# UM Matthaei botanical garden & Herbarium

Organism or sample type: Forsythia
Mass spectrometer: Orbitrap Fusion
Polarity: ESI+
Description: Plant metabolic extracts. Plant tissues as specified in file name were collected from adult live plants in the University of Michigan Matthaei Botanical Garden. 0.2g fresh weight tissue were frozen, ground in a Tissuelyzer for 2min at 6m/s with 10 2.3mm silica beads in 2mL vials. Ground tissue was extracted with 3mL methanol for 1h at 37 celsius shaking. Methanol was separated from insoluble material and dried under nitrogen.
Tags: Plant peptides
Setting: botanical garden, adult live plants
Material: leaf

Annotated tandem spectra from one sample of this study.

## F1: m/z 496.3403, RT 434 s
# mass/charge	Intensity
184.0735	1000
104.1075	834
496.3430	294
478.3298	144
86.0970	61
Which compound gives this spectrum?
[M+H]+ of LPC 16:0, C24H50NO7P (rule-based lipid annotation).
Fragment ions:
86.0970 C5H12N+
104.1075 C5H14NO+
184.0735 C5H15NO4P+
478.3298 C24H49NO6P+ loss of H2O
496.3430 precursor

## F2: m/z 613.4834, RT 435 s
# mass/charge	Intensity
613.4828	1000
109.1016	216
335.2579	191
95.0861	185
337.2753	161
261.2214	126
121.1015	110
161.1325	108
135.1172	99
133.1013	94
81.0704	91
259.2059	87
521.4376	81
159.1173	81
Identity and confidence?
Ion C39H65O5+, likely [M+H]+ of C39H64O5; structure open. Likely class: Glycerolipids.
Fragment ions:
81.0704 C6H9+
95.0861 C7H11+
109.1016 C8H13+
121.1015 C9H13+
133.1013 C10H13+
135.1172 C10H15+
159.1173 C12H15+
161.1325 C12H17+
259.2059 C18H27O+
261.2214 C18H29O+
335.2579 C21H35O3+
337.2753 C21H37O3+
521.4376 C36H57O2+ loss of C3H8O3
613.4828 precursor

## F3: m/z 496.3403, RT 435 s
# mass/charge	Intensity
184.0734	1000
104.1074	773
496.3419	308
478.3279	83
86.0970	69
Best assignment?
Level 3: LPC 16:0 | C24H50NO7P | [M+H]+.
Fragment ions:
86.0970 C5H12N+
104.1074 C5H14NO+
184.0734 C5H15NO4P+
496.3419 precursor

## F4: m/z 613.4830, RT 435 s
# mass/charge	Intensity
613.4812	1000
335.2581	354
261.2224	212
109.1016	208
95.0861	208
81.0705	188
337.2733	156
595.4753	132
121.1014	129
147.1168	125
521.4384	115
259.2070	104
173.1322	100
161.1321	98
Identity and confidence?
Ion C39H65O5+, likely [M+H]+ of C39H64O5; structure open. Likely class: Glycerolipids.
Fragment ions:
81.0705 C6H9+
95.0861 C7H11+
109.1016 C8H13+
121.1014 C9H13+
147.1168 C11H15+
161.1321 C12H17+
173.1322 C13H17+
259.2070 C18H27O+
261.2224 C18H29O+
335.2581 C21H35O3+
521.4384 C36H57O2+ loss of C3H8O3
595.4753 C39H63O4+ loss of H2O
613.4812 precursor

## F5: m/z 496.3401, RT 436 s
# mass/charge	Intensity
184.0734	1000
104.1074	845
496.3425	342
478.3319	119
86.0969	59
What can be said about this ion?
[M+H]+ of LPC 16:0, C24H50NO7P (rule-based lipid annotation).
Fragment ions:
86.0969 C5H12N+
104.1074 C5H14NO+
184.0734 C5H15NO4P+
478.3319 C24H49NO6P+ loss of H2O
496.3425 precursor

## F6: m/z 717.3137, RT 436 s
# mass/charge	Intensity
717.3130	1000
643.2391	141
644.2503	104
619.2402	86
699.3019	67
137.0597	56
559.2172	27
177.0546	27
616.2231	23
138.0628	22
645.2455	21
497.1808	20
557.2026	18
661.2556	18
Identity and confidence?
Ion C37H40F3N8O4+; neutral C37H39F3N8O4, RDBE 21; structure open.
Fragment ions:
137.0597 C8H9O2+
177.0546 C10H9O3+
616.2231 C36H27F3N6O+•
643.2391 C33H30F3N8O3+ loss of C4H10O
644.2503 C35H33F3N5O4+ loss of C2H7N3
699.3019 C37H38F3N8O3+ loss of H2O
717.3130 precursor

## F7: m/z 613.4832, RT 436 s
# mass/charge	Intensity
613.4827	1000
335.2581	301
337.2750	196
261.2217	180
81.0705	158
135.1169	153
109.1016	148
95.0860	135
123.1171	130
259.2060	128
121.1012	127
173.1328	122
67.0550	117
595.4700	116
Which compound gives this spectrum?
Ion C39H65O5+, likely [M+H]+ of C39H64O5; structure open. Likely class: Glycerolipids.
Fragment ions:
67.0550 C5H7+
81.0705 C6H9+
95.0860 C7H11+
109.1016 C8H13+
121.1012 C9H13+
123.1171 C9H15+
135.1169 C10H15+
173.1328 C13H17+
259.2060 C18H27O+
261.2217 C18H29O+
335.2581 C21H35O3+
337.2750 C21H37O3+
613.4827 precursor

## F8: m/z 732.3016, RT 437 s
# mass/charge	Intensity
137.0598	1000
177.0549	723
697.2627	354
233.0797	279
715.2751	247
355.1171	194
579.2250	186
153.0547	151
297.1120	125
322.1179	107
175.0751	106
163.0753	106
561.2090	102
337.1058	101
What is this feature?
Ion C40H46NO12+, likely [M+NH4]+ of C40H42O12; structure open. Likely class: Furanoid lignans.
Fragment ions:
137.0598 C8H9O2+
153.0547 C8H9O3+
163.0753 C10H11O2+
175.0751 C11H11O2+
177.0549 C10H9O3+
297.1120 C18H17O4+
579.2250 C32H35O10+ loss of C8H11NO2
715.2751 C40H43O12+ loss of NH3

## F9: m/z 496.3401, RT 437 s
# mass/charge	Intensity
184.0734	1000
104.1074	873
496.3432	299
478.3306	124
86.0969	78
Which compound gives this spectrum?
lysophosphatidylcholine; LPC 16:0; C24H50NO7P; [M+H]+.
Fragment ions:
86.0969 C5H12N+
104.1074 C5H14NO+
184.0734 C5H15NO4P+
478.3306 C24H49NO6P+ loss of H2O
496.3432 precursor

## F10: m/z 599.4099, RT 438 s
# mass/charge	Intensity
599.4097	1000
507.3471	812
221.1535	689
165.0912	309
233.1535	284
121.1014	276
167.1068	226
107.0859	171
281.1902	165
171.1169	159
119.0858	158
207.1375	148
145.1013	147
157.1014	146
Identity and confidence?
The ion is C40H55O4+. Likely class: Prenol lipids.
Fragment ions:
107.0859 C8H11+
119.0858 C9H11+
121.1014 C9H13+
145.1013 C11H13+
157.1014 C12H13+
165.0912 C10H13O2+
167.1068 C10H15O2+
171.1169 C13H15+
221.1535 C14H21O2+
233.1535 C15H21O2+
281.1902 C20H25O+
507.3471 C33H47O4+ loss of C7H8
599.4097 precursor

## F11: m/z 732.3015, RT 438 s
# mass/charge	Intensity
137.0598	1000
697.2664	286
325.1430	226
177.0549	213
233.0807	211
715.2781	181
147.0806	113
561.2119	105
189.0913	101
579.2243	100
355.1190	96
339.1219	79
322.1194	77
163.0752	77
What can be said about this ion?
Ion C40H46NO12+, likely [M+NH4]+ of C40H42O12; structure open. Likely class: Furanoid lignans.
Fragment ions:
137.0598 C8H9O2+
147.0806 C10H11O+
163.0752 C10H11O2+
177.0549 C10H9O3+
189.0913 C12H13O2+
233.0807 C13H13O4+
355.1190 C20H19O6+
561.2119 C32H33O9+ loss of C8H13NO3
579.2243 C32H35O10+ loss of C8H11NO2
697.2664 C40H41O11+ loss of H2O + NH3
715.2781 C40H43O12+ loss of NH3

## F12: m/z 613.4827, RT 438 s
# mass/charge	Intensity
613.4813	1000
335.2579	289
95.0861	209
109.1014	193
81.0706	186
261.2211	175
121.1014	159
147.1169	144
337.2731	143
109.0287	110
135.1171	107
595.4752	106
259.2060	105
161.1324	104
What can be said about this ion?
Ion C39H65O5+, likely [M+H]+ of C39H64O5; structure open. Likely class: Glycerolipids.
Fragment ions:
81.0706 C6H9+
95.0861 C7H11+
109.0287 C6H5O2+
109.1014 C8H13+
121.1014 C9H13+
135.1171 C10H15+
147.1169 C11H15+
161.1324 C12H17+
259.2060 C18H27O+
261.2211 C18H29O+
335.2579 C21H35O3+
595.4752 C39H63O4+ loss of H2O
613.4813 precursor
